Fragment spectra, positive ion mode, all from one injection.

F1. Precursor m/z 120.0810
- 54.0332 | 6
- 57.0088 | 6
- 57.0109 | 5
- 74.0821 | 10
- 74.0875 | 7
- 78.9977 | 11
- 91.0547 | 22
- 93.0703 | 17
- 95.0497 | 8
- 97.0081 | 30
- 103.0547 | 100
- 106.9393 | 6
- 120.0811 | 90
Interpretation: The ion is C8H10N+. May be an in-source fragment. Estimated probability 0.99. tR 295 s. CE 55.
Peak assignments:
54.0332 = C3H4N+ (C5H6 lost)
91.0547 = C7H7+ (CH3N lost)
93.0703 = C7H9+ (HCN lost)
103.0547 = C8H7+ (NH3 lost)
120.0811 = precursor

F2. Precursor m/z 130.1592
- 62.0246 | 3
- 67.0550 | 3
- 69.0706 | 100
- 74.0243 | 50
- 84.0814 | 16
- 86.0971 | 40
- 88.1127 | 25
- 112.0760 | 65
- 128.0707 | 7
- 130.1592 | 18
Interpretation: The ion is C8H20N+. Estimated probability 1.00. tR 694 s. CE 55.
Peak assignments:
69.0706 = C5H9+ (C3H11N lost)
86.0971 = C5H12N+ (C3H8 lost)
88.1127 = C5H14N+ (C3H6 lost)
130.1592 = precursor

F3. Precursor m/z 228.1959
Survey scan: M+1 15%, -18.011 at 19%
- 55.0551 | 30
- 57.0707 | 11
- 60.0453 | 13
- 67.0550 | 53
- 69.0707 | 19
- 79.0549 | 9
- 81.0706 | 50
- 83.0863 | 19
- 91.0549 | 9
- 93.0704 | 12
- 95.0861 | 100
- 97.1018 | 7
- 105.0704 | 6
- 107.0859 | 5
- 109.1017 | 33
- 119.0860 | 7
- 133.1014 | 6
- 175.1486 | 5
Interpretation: The ion is C13H26NO2+. Estimated probability 1.00. tR 750 s. CE 55.
Peak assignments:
55.0551 = C4H7+ (C9H19NO2 lost)
57.0707 = C4H9+ (C9H17NO2 lost)
60.0453 = C2H6NO+ (C11H20O lost)
67.0550 = C5H7+ (C8H19NO2 lost)
69.0707 = C5H9+ (C8H17NO2 lost)
79.0549 = C6H7+ (C7H19NO2 lost)
81.0706 = C6H9+ (C7H17NO2 lost)
83.0863 = C6H11+ (C7H15NO2 lost)
91.0549 = C7H7+ (C6H19NO2 lost)
93.0704 = C7H9+ (C6H17NO2 lost)
95.0861 = C7H11+ (C6H15NO2 lost)
97.1018 = C7H13+ (C6H13NO2 lost)
105.0704 = C8H9+ (C5H17NO2 lost)
107.0859 = C8H11+ (C5H15NO2 lost)
109.1017 = C8H13+ (C5H13NO2 lost)
119.0860 = C9H11+ (C4H15NO2 lost)
133.1014 = C10H13+ (C3H13NO2 lost)
175.1486 = C13H19+ (2 H2O + NH3 lost)
Possible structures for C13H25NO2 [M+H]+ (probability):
13-aminotridec-8-enoic acid, NCCCCC=CCCCCCCC(=O)O: 12%
12-oxotridecanamide, CC(=O)CCCCCCCCCCC(N)=O: 12%
something else: 76%

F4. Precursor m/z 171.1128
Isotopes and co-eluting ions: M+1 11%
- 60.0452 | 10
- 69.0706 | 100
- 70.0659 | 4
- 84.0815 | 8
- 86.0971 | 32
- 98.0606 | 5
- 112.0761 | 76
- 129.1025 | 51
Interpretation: The ion is C8H15N2O2+. Estimated probability 1.00. tR 502 s. CE 55.
Peak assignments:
60.0452 = C2H6NO+ (C6H9NO lost)
69.0706 = C5H9+ (C3H6N2O2 lost)
84.0815 = C5H10N+ (C3H5NO2 lost)
86.0971 = C5H12N+ (C3H3NO2 lost)
98.0606 = C5H8NO+ (C3H7NO lost)
112.0761 = C6H10NO+ (C2H5NO lost)
129.1025 = C6H13N2O+ (C2H2O lost)

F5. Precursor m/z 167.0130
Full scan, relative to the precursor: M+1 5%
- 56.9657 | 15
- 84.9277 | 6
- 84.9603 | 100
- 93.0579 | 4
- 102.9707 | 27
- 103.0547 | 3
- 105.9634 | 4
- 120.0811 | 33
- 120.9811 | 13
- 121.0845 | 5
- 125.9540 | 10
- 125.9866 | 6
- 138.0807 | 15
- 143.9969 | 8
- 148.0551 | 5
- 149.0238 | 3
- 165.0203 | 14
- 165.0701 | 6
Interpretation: Unassigned. tR 355 s. CE 55.

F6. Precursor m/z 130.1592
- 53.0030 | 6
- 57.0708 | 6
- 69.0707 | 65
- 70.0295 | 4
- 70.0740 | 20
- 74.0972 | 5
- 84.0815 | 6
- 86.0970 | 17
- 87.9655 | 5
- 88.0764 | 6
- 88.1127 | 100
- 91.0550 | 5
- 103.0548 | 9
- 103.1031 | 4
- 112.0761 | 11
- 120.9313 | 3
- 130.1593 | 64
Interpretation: The ion is C8H20N+. Estimated probability 1.00. tR 731 s. CE 55.
Peak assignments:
57.0708 = C4H9+ (C4H11N lost)
69.0707 = C5H9+ (C3H11N lost)
74.0972 = C4H12N+ (C4H8 lost)
86.0970 = C5H12N+ (C3H8 lost)
88.1127 = C5H14N+ (C3H6 lost)
130.1593 = precursor

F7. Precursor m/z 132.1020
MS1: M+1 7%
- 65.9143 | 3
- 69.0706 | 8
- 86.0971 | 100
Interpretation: C6H14NO2+; most likely C6H13NO2 as [M+H]+. No structure assigned. Estimated probability 0.98. tR 588 s. CE 55.
Peak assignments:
69.0706 = C5H9+ (CH5NO2 lost)
86.0971 = C5H12N+ (CH2O2 lost)
Possible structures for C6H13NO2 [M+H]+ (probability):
Leucine, CC(C)CC(N)C(=O)O: 38%
Norleucine, CCCCC(N)C(=O)O: 7%
something else: 55%

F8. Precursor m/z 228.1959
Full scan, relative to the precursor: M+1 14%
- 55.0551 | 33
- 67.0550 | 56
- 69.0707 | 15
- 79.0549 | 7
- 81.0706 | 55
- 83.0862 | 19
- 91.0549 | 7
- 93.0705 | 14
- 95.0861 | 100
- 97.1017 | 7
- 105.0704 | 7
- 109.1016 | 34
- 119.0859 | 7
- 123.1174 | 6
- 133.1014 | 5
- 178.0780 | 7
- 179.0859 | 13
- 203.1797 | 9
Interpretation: The ion is C13H26NO2+. Estimated probability 1.00. tR 468 s. CE 55.
Peak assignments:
55.0551 = C4H7+ (C9H19NO2 lost)
67.0550 = C5H7+ (C8H19NO2 lost)
69.0707 = C5H9+ (C8H17NO2 lost)
79.0549 = C6H7+ (C7H19NO2 lost)
81.0706 = C6H9+ (C7H17NO2 lost)
83.0862 = C6H11+ (C7H15NO2 lost)
91.0549 = C7H7+ (C6H19NO2 lost)
93.0705 = C7H9+ (C6H17NO2 lost)
95.0861 = C7H11+ (C6H15NO2 lost)
97.1017 = C7H13+ (C6H13NO2 lost)
105.0704 = C8H9+ (C5H17NO2 lost)
109.1016 = C8H13+ (C5H13NO2 lost)
119.0859 = C9H11+ (C4H15NO2 lost)
123.1174 = C9H15+ (C4H11NO2 lost)
133.1014 = C10H13+ (C3H13NO2 lost)

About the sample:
Organism or sample type: Bacteroides fragilis
Mass spectrometer: Thermo Q-Exactive HF
Preparation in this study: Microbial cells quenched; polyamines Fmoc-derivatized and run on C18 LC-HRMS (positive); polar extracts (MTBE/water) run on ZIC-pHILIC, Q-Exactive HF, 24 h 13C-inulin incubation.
Method: Fmoc-derivatization-LC-HRMS
Strain: ATCC 25285
Material: microbial cells
Time: 24 h
Treatment: 13C-labelled inulin tracer
Study: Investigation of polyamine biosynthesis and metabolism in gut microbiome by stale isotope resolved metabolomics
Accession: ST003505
